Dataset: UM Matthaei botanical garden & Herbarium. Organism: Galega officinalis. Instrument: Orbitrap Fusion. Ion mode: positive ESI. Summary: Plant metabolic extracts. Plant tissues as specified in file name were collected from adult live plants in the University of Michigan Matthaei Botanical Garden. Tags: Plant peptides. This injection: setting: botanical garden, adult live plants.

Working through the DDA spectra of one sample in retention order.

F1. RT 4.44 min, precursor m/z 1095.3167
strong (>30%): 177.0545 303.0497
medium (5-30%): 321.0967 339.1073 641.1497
Likely formula C49H58O28 ([M+H]+, ion C49H59O28+). Likely class: Flavonoids.
Assigned peaks: m/z 641.1497 C31H29O15+; m/z 339.1073 C16H19O8+; m/z 321.0967 C16H17O7+; m/z 303.0497 C15H11O7+; m/z 177.0545 C10H9O3+

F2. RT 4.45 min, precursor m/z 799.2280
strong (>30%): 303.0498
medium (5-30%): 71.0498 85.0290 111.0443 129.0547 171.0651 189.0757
Ion formula C35H43O21+; adduct and structure open. Likely class: Flavonoids.
Assigned peaks: m/z 303.0498 C15H11O7+; m/z 189.0757 C8H13O5+; m/z 171.0651 C8H11O4+; m/z 129.0547 C6H9O3+; m/z 111.0443 C6H7O2+; m/z 85.0290 C4H5O2+; m/z 71.0498 C4H7O+

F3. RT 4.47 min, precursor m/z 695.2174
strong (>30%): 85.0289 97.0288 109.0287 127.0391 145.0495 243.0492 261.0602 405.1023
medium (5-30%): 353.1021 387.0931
Ion formula C32H39O17+; adduct and structure open.
Assigned peaks: m/z 405.1023 C16H21O12+; m/z 387.0931 C16H19O11+; m/z 353.1021 C20H17O6+; m/z 261.0602 C10H13O8+; m/z 145.0495 C6H9O4+; m/z 127.0391 C6H7O3+; m/z 109.0287 C6H5O2+; m/z 97.0288 C5H5O2+; m/z 85.0289 C4H5O2+

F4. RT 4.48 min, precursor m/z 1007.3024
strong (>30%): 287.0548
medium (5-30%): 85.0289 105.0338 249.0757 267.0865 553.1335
Likely formula C46H54O25 ([M+H]+, ion C46H55O25+). Likely class: Flavonoids.
Assigned peaks: m/z 287.0548 C15H11O6+; m/z 267.0865 C13H15O6+; m/z 249.0757 C13H13O5+; m/z 105.0338 C7H5O+; m/z 85.0289 C4H5O2+

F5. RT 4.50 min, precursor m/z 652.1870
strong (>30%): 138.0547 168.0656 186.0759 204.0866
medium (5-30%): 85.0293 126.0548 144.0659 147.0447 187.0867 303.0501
Likely formula C29H33NO16 ([M+H]+, ion C29H34NO16+). Likely class: Flavonoids.
Assigned peaks: m/z 303.0501 C15H11O7+; m/z 204.0866 C8H14NO5+; m/z 186.0759 C8H12NO4+; m/z 168.0656 C8H10NO3+; m/z 147.0447 C9H7O2+; m/z 144.0659 C6H10NO3+; m/z 138.0547 C7H8NO2+; m/z 126.0548 C6H8NO2+; m/z 85.0293 C4H5O2+

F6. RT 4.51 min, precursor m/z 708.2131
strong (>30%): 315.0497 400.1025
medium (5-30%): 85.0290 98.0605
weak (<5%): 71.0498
Likely formula C32H37NO17 ([M+H]+, ion C32H38NO17+).
Assigned peaks: m/z 400.1025 C20H18NO8+; m/z 315.0497 C16H11O7+; m/z 98.0605 C5H8NO+; m/z 85.0290 C4H5O2+; m/z 71.0498 C4H7O+

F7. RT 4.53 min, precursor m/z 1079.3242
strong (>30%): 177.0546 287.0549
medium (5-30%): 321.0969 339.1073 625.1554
Likely formula C49H58O27 ([M+H]+, ion C49H59O27+). Likely class: Flavonoids.
Assigned peaks: m/z 625.1554 C31H29O14+; m/z 339.1073 C16H19O8+; m/z 321.0969 C16H17O7+; m/z 287.0549 C15H11O6+; m/z 177.0546 C10H9O3+
Ranked candidates for C49H58O27 [M+H]+: COc1cc(C=CC(=O)OCC2OC(Oc3cc(O)c4c(=O)c(OC5OC(COC6OC(C)C(O)C(O)C6O)C(O)C(O)C5OC5OC(C)C(O)C(O)C5O)c(-c5ccc(O)cc5)oc4c3)C(O)C(O)C2O)ccc1O (in silico) (0.10); COc1cc(C=CC(=O)OCC2OC(OC3C(Oc4c(-c5ccc(O)cc5)oc5cc(OC6OC(C)C(O)C(O)C6O)cc(O)c5c4=O)OC(COC4OC(C)C(O)C(O)C4O)C(O)C3O)C(O)C(O)C2O)ccc1O (in silico) (0.04); COc1cc(C=CC(=O)OCC2OC(Oc3cc(O)c4c(=O)c(OC5OC(COC6OC(C)C(O)C(O)C6O)C(O)C(O)C5O)c(-c5ccc(O)cc5)oc4c3)C(OC3OC(C)C(O)C(O)C3O)C(O)C2O)ccc1O (in silico) (0.03); not listed (0.83)

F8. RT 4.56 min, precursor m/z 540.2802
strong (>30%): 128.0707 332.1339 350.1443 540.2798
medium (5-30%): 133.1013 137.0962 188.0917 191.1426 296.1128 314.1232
Precursor ion composition C27H42NO10+; no structure assigned.
Assigned peaks: m/z 540.2798 C27H42NO10+ (precursor); m/z 350.1443 C14H24NO9+ (C13H18O lost); m/z 332.1339 C14H22NO8+; m/z 314.1232 C14H20NO7+; m/z 296.1128 C14H18NO6+; m/z 191.1426 C13H19O+; m/z 188.0917 C8H14NO4+; m/z 137.0962 C9H13O+; m/z 133.1013 C10H13+; m/z 128.0707 C6H10NO2+

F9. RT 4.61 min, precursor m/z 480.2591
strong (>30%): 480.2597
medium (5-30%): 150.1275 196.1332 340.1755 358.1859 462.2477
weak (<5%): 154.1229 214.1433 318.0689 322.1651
Tentative composition C25H38NO8+.
Assigned peaks: m/z 480.2597 C25H38NO8+ (precursor); m/z 462.2477 C25H36NO7+ (H2O lost); m/z 358.1859 C17H28NO7+ (C8H10O lost); m/z 340.1755 C17H26NO6+ (C8H12O2 lost); m/z 322.1651 C17H24NO5+ (C8H14O3 lost); m/z 214.1433 C11H20NO3+; m/z 196.1332 C11H18NO2+; m/z 154.1229 C9H16NO+; m/z 150.1275 C10H16N+

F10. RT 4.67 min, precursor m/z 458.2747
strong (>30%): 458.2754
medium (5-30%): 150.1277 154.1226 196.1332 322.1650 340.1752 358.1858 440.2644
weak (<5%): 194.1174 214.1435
Tentative composition C23H40NO8+.
Assigned peaks: m/z 458.2754 C23H40NO8+ (precursor); m/z 440.2644 C23H38NO7+ (H2O lost); m/z 358.1858 C17H28NO7+ (C6H12O lost); m/z 340.1752 C17H26NO6+ (C6H14O2 lost); m/z 214.1435 C11H20NO3+; m/z 196.1332 C11H18NO2+; m/z 194.1174 C11H16NO2+; m/z 154.1226 C9H16NO+; m/z 150.1277 C10H16N+

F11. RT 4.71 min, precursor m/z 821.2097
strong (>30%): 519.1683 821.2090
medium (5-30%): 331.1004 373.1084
Likely formula C35H42O21 ([M+Na]+, ion C35H42NaO21+). Likely class: Flavonoids.
Assigned peaks: m/z 821.2090 C35H42NaO21+ (precursor); m/z 519.1683 C20H32NaO14+; m/z 373.1084 C23H17O5+; m/z 331.1004 C12H20NaO9+

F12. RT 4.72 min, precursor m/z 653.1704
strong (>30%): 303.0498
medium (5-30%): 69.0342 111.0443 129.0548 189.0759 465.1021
Likely formula C29H32O17 ([M+H]+, ion C29H33O17+). Likely class: Flavonoids.
Assigned peaks: m/z 465.1021 C21H21O12+ (C8H12O5 lost); m/z 303.0498 C15H11O7+; m/z 189.0759 C8H13O5+; m/z 129.0548 C6H9O3+; m/z 111.0443 C6H7O2+; m/z 69.0342 C4H5O+

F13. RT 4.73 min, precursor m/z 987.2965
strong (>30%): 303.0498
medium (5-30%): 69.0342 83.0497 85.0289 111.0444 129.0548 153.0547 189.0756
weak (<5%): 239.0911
Ion formula C43H55O26+; adduct and structure open. Likely class: Flavonoids.
Assigned peaks: m/z 303.0498 C15H11O7+; m/z 239.0911 C12H15O5+; m/z 189.0756 C8H13O5+; m/z 153.0547 C8H9O3+; m/z 129.0548 C6H9O3+; m/z 111.0444 C6H7O2+; m/z 85.0289 C4H5O2+; m/z 83.0497 C5H7O+; m/z 69.0342 C4H5O+

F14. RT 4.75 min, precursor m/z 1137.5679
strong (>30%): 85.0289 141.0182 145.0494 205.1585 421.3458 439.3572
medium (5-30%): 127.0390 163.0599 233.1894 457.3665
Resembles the [M+H]+ spectrum of a known compound (CC1(C)CC2C3=CCC4C5(C)CCC(OC6OC(C(=O)O)C(O)C(O)C6OC6OC(CO)C(O)C(O)C6O)C(C)(CO)C5CCC4(C)C3(C)CCC2(C)C(OC2OCC(O)C(OC3OC(CO)C(O)C(O)C3O)C2O)C1O, m/z 1107.5582); the precursor differs by +CH2O. So [M+H]+ of C54H88O25. Treat the relationship as a lead only.
Assigned peaks: m/z 457.3665 C30H49O3+; m/z 439.3572 C30H47O2+; m/z 421.3458 C30H45O+; m/z 233.1894 C16H25O+; m/z 205.1585 C14H21O+; m/z 163.0599 C6H11O5+; m/z 145.0494 C6H9O4+; m/z 141.0182 C6H5O4+; m/z 127.0390 C6H7O3+; m/z 85.0289 C4H5O2+

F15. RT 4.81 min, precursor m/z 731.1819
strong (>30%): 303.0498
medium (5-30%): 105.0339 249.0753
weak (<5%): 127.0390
Ion formula C34H35O18+; adduct and structure open. Likely class: Flavonoids.
Assigned peaks: m/z 303.0498 C15H11O7+; m/z 249.0753 C13H13O5+; m/z 127.0390 C6H7O3+; m/z 105.0339 C7H5O+

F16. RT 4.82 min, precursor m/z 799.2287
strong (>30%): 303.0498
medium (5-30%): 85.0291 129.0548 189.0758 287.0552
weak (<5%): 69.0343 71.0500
Ion formula C35H43O21+; adduct and structure open. Likely class: Flavonoids.
Assigned peaks: m/z 303.0498 C15H11O7+; m/z 287.0552 C15H11O6+; m/z 189.0758 C8H13O5+; m/z 129.0548 C6H9O3+; m/z 85.0291 C4H5O2+; m/z 71.0500 C4H7O+; m/z 69.0343 C4H5O+

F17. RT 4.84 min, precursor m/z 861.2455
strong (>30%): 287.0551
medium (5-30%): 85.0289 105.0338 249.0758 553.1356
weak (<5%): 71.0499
Likely formula C40H44O21 ([M+H]+, ion C40H45O21+). Likely class: Flavonoids.
Assigned peaks: m/z 553.1356 C28H25O12+; m/z 287.0551 C15H11O6+; m/z 249.0758 C13H13O5+; m/z 105.0338 C7H5O+; m/z 85.0289 C4H5O2+; m/z 71.0499 C4H7O+
Ranked candidates for C40H44O21 [M+H]+: CC1OC(OC2C(Oc3c(-c4ccc(O)cc4)oc4cc(OC5OC(COC(=O)c6ccccc6)C(O)C(O)C5O)cc(O)c4c3=O)OC(CO)C(O)C2O)C(O)C(O)C1O (in silico) (0.07); CC1OC(Oc2cc(O)c3c(=O)c(OC4OC(CO)C(O)C(O)C4OC4OC(COC(=O)c5ccccc5)C(O)C(O)C4O)c(-c4ccc(O)cc4)oc3c2)C(O)C(O)C1O (in silico) (0.07); CC1OC(Oc2cc(O)c3c(=O)c(OC4OC(CO)C(O)C(O)C4O)c(-c4ccc(O)cc4)oc3c2)C(OC2OC(COC(=O)c3ccccc3)C(O)C(O)C2O)C(O)C1O (0.03); CC1OC(OCC2OC(Oc3c(-c4ccc(O)cc4)oc4cc(OC5OC(COC(=O)c6ccccc6)C(O)C(O)C5O)cc(O)c4c3=O)C(O)C(O)C2O)C(O)C(O)C1O (in silico) (0.03); not listed (0.80)

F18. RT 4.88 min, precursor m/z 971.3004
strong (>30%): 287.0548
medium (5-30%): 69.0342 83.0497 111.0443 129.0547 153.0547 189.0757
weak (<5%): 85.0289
Ion formula C43H55O25+; adduct and structure open. Likely class: Flavonoids.
Assigned peaks: m/z 287.0548 C15H11O6+; m/z 189.0757 C8H13O5+; m/z 153.0547 C8H9O3+; m/z 129.0547 C6H9O3+; m/z 111.0443 C6H7O2+; m/z 85.0289 C4H5O2+; m/z 83.0497 C5H7O+; m/z 69.0342 C4H5O+

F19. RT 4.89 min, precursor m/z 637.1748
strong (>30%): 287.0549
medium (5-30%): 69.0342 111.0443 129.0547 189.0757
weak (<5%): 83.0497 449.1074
Likely formula C29H32O16 ([M+H]+, ion C29H33O16+). Likely class: Flavonoids.
Assigned peaks: m/z 449.1074 C21H21O11+ (C8H12O5 lost); m/z 287.0549 C15H11O6+; m/z 189.0757 C8H13O5+; m/z 129.0547 C6H9O3+; m/z 111.0443 C6H7O2+; m/z 83.0497 C5H7O+; m/z 69.0342 C4H5O+

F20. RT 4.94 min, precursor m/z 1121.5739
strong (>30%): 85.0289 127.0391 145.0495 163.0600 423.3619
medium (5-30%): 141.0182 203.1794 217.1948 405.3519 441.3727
Likely formula C54H88O24 ([M+H]+, ion C54H89O24+). Likely class: Prenol lipids.
Assigned peaks: m/z 441.3727 C30H49O2+; m/z 423.3619 C30H47O+; m/z 405.3519 C30H45+; m/z 217.1948 C16H25+; m/z 203.1794 C15H23+; m/z 163.0600 C6H11O5+; m/z 145.0495 C6H9O4+; m/z 141.0182 C6H5O4+; m/z 127.0391 C6H7O3+; m/z 85.0289 C4H5O2+

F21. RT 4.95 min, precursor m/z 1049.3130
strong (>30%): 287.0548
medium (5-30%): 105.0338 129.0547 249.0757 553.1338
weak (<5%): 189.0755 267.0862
Likely formula C48H56O26 ([M+H]+, ion C48H57O26+). Likely class: Flavonoids.
Assigned peaks: m/z 287.0548 C15H11O6+; m/z 267.0862 C13H15O6+; m/z 249.0757 C13H13O5+; m/z 189.0755 C8H13O5+; m/z 129.0547 C6H9O3+; m/z 105.0338 C7H5O+

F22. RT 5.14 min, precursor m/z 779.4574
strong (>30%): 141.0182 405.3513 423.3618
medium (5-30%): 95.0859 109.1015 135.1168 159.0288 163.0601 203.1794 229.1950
Ion formula C42H67O13+; adduct and structure open. Likely class: Prenol lipids.
Assigned peaks: m/z 423.3618 C30H47O+; m/z 405.3513 C30H45+; m/z 229.1950 C17H25+; m/z 203.1794 C15H23+; m/z 163.0601 C6H11O5+; m/z 159.0288 C6H7O5+; m/z 141.0182 C6H5O4+; m/z 135.1168 C10H15+; m/z 109.1015 C8H13+; m/z 95.0859 C7H11+

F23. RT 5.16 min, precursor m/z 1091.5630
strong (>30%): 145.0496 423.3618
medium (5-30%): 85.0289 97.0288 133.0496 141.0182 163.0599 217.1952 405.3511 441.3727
Level 3: related to the [M+H]+ ion of a known compound, CC1(C)CCC2(COC3OC(CO)C(O)C(O)C3O)C(O)CC3(C)C(=CCC4C5(C)CCC(OC6OC(COC7OC(COC8OCC(O)C(O)C8O)C(O)C(O)C7O)C(O)C(O)C6O)C(C)(C)C5CCC43C)C2C1, with +O -H2 (+13.9793 Da). Formula C53H86O23, [M+H]+. Most simply CH2 oxidized to a carbonyl, position undetermined. Treat the relationship as a lead only.
Assigned peaks: m/z 441.3727 C30H49O2+; m/z 423.3618 C30H47O+; m/z 405.3511 C30H45+; m/z 217.1952 C16H25+; m/z 163.0599 C6H11O5+; m/z 145.0496 C6H9O4+; m/z 141.0182 C6H5O4+; m/z 133.0496 C5H9O4+; m/z 97.0288 C5H5O2+; m/z 85.0289 C4H5O2+

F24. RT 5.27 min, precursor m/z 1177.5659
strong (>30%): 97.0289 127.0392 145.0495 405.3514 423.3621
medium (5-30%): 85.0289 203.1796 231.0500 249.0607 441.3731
Ion formula C56H89O26+; adduct and structure open.
Assigned peaks: m/z 441.3731 C30H49O2+; m/z 423.3621 C30H47O+; m/z 405.3514 C30H45+; m/z 249.0607 C9H13O8+; m/z 231.0500 C9H11O7+; m/z 203.1796 C15H23+; m/z 145.0495 C6H9O4+; m/z 127.0392 C6H7O3+; m/z 97.0289 C5H5O2+; m/z 85.0289 C4H5O2+

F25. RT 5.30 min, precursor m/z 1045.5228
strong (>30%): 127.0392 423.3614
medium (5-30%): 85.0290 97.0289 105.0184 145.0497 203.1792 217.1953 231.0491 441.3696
Likely formula C51H80O22 ([M+H]+, ion C51H81O22+).
Assigned peaks: m/z 423.3614 C30H47O+; m/z 217.1953 C16H25+; m/z 203.1792 C15H23+; m/z 145.0497 C6H9O4+; m/z 127.0392 C6H7O3+; m/z 105.0184 C3H5O4+; m/z 97.0289 C5H5O2+; m/z 85.0290 C4H5O2+

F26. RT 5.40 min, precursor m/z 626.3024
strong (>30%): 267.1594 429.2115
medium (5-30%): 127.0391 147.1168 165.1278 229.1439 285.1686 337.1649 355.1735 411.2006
Likely formula C27H44O15 ([M+NH4]+, ion C27H48NO15+).
Assigned peaks: m/z 429.2115 C21H33O9+ (C6H15NO6 lost); m/z 337.1649 C18H25O6+; m/z 267.1594 C15H23O4+; m/z 229.1439 C12H21O4+; m/z 165.1278 C11H17O+; m/z 147.1168 C11H15+; m/z 127.0391 C6H7O3+

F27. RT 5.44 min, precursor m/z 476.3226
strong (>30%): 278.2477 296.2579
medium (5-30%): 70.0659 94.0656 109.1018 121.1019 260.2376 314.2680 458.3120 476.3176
Likely formula C24H45NO8 ([M+H]+, ion C24H46NO8+).
Assigned peaks: m/z 476.3176 C24H46NO8+ (precursor); m/z 458.3120 C24H44NO7+ (H2O lost); m/z 296.2579 C18H34NO2+ (C6H12O6 lost); m/z 278.2477 C18H32NO+ (C6H14O7 lost); m/z 260.2376 C18H30N+; m/z 121.1019 C9H13+; m/z 109.1018 C8H13+; m/z 94.0656 C6H8N+; m/z 70.0659 C4H8N+

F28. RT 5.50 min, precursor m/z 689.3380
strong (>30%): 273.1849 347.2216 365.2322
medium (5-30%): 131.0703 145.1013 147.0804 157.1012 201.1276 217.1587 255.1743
Ion formula C33H53O15+; adduct and structure open.
Assigned peaks: m/z 365.2322 C21H33O5+; m/z 347.2216 C21H31O4+; m/z 273.1849 C18H25O2+; m/z 255.1743 C18H23O+; m/z 217.1587 C15H21O+; m/z 201.1276 C14H17O+; m/z 157.1012 C12H13+; m/z 147.0804 C10H11O+; m/z 145.1013 C11H13+; m/z 131.0703 C6H11O3+

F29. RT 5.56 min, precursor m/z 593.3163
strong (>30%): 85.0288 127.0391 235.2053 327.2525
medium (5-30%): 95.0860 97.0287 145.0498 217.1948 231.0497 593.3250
Ion formula C28H49O13+; adduct and structure open.
Assigned peaks: m/z 327.2525 C19H35O4+; m/z 235.2053 C16H27O+; m/z 231.0497 C9H11O7+; m/z 217.1948 C16H25+; m/z 145.0498 C6H9O4+; m/z 127.0391 C6H7O3+; m/z 97.0287 C5H5O2+; m/z 95.0860 C7H11+; m/z 85.0288 C4H5O2+

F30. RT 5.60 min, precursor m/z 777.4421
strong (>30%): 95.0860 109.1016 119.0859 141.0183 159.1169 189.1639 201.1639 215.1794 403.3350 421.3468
Ion formula C42H65O13+; adduct and structure open.
Assigned peaks: m/z 421.3468 C30H45O+; m/z 403.3350 C30H43+; m/z 215.1794 C16H23+; m/z 201.1639 C15H21+; m/z 189.1639 C14H21+; m/z 159.1169 C12H15+; m/z 141.0183 C6H5O4+; m/z 119.0859 C9H11+; m/z 109.1016 C8H13+; m/z 95.0860 C7H11+

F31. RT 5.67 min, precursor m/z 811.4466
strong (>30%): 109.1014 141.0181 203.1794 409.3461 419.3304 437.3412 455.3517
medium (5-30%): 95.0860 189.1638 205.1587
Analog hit: Hexopyranose, 1-O-[(3beta,5xi,9xi)-3-(hexopyranuronosyloxy)-23,24-dihydroxy-28-oxoolean-12-en-28-yl]- | CC1(C)CCC2(C(=O)OC3OC(CO)C(O)C(O)C3O)CCC3(C)C(=CCC4C5(C)CCC(OC6OC(C(=O)O)C(O)C(O)C6O)C(CO)(CO)C5CCC43C)C2C1 | [M+H]+ | delta -15.9949 | -O. Formula C42H66O15, [M+H]+. The scaffold is a hypothesis.
Assigned peaks: m/z 455.3517 C30H47O3+; m/z 437.3412 C30H45O2+; m/z 419.3304 C30H43O+; m/z 409.3461 C29H45O+; m/z 205.1587 C14H21O+; m/z 203.1794 C15H23+; m/z 189.1638 C14H21+; m/z 141.0181 C6H5O4+; m/z 109.1014 C8H13+; m/z 95.0860 C7H11+

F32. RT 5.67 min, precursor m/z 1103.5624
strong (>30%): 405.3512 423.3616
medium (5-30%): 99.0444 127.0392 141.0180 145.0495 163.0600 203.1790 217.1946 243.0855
Ion formula C54H87O23+; adduct and structure open.
Assigned peaks: m/z 423.3616 C30H47O+; m/z 405.3512 C30H45+; m/z 217.1946 C16H25+; m/z 203.1790 C15H23+; m/z 163.0600 C6H11O5+; m/z 145.0495 C6H9O4+; m/z 141.0180 C6H5O4+; m/z 127.0392 C6H7O3+; m/z 99.0444 C5H7O2+

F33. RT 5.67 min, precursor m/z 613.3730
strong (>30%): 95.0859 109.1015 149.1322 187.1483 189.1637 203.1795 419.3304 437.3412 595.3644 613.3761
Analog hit: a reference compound | CC(=O)OCC1(C)C(OC(C)=O)CCC2(C)CC3CCC4=C(CC(=O)C5C4(C)CCC(OC(C)=O)C5(C)C)CC3(C)CC21 | [M+H]+ | delta +13.9793 | +O -H2. Ion C36H53O8+, neutral C36H52O8. Reads as CH2 oxidized to a carbonyl. Treat the relationship as a lead only.
Assigned peaks: m/z 613.3761 C36H53O8+ (precursor); m/z 595.3644 C36H51O7+ (H2O lost); m/z 437.3412 C30H45O2+ (C6H8O6 lost); m/z 419.3304 C30H43O+ (C6H10O7 lost); m/z 203.1795 C15H23+; m/z 189.1637 C14H21+; m/z 187.1483 C14H19+; m/z 109.1015 C8H13+; m/z 95.0859 C7H11+

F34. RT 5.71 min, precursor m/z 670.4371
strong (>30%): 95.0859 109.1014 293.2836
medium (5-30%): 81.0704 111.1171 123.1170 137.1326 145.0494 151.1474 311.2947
Likely formula C32H60O13 ([M+NH4]+, ion C32H64NO13+).
Assigned peaks: m/z 311.2947 C20H39O2+; m/z 293.2836 C20H37O+; m/z 151.1474 C11H19+; m/z 145.0494 C6H9O4+; m/z 137.1326 C10H17+; m/z 123.1170 C9H15+; m/z 111.1171 C8H15+; m/z 109.1014 C8H13+; m/z 95.0859 C7H11+; m/z 81.0704 C6H9+

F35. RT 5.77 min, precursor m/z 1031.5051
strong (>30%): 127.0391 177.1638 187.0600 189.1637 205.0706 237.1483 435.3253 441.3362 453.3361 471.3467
Ion formula C50H79O22+; adduct and structure open.
Assigned peaks: m/z 471.3467 C30H47O4+; m/z 453.3361 C30H45O3+; m/z 441.3362 C29H45O3+; m/z 435.3253 C30H43O2+; m/z 237.1483 C14H21O3+; m/z 205.0706 C8H13O6+; m/z 189.1637 C14H21+; m/z 187.0600 C8H11O5+; m/z 177.1638 C13H21+; m/z 127.0391 C6H7O3+

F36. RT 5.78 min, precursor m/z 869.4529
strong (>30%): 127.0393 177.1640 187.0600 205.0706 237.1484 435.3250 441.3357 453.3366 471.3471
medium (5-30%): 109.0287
Likely formula C44H68O17 ([M+H]+, ion C44H69O17+).
Assigned peaks: m/z 471.3471 C30H47O4+; m/z 453.3366 C30H45O3+; m/z 441.3357 C29H45O3+; m/z 435.3250 C30H43O2+; m/z 237.1484 C14H21O3+; m/z 205.0706 C8H13O6+; m/z 187.0600 C8H11O5+; m/z 177.1640 C13H21+; m/z 127.0393 C6H7O3+; m/z 109.0287 C6H5O2+

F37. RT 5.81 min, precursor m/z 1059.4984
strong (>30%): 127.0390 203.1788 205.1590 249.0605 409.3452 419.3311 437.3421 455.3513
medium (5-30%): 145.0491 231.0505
Ion formula C51H79O23+; adduct and structure open.
Assigned peaks: m/z 455.3513 C30H47O3+; m/z 437.3421 C30H45O2+; m/z 419.3311 C30H43O+; m/z 249.0605 C9H13O8+; m/z 231.0505 C9H11O7+; m/z 205.1590 C14H21O+; m/z 203.1788 C15H23+; m/z 145.0491 C6H9O4+; m/z 127.0390 C6H7O3+

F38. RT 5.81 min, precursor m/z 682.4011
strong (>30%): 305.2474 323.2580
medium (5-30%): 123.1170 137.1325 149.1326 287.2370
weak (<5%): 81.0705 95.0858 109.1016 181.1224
Likely formula C32H56O14 ([M+NH4]+, ion C32H60NO14+).
Assigned peaks: m/z 323.2580 C20H35O3+; m/z 305.2474 C20H33O2+; m/z 287.2370 C20H31O+; m/z 181.1224 C11H17O2+; m/z 137.1325 C10H17+; m/z 123.1170 C9H15+; m/z 109.1016 C8H13+; m/z 95.0858 C7H11+; m/z 81.0705 C6H9+
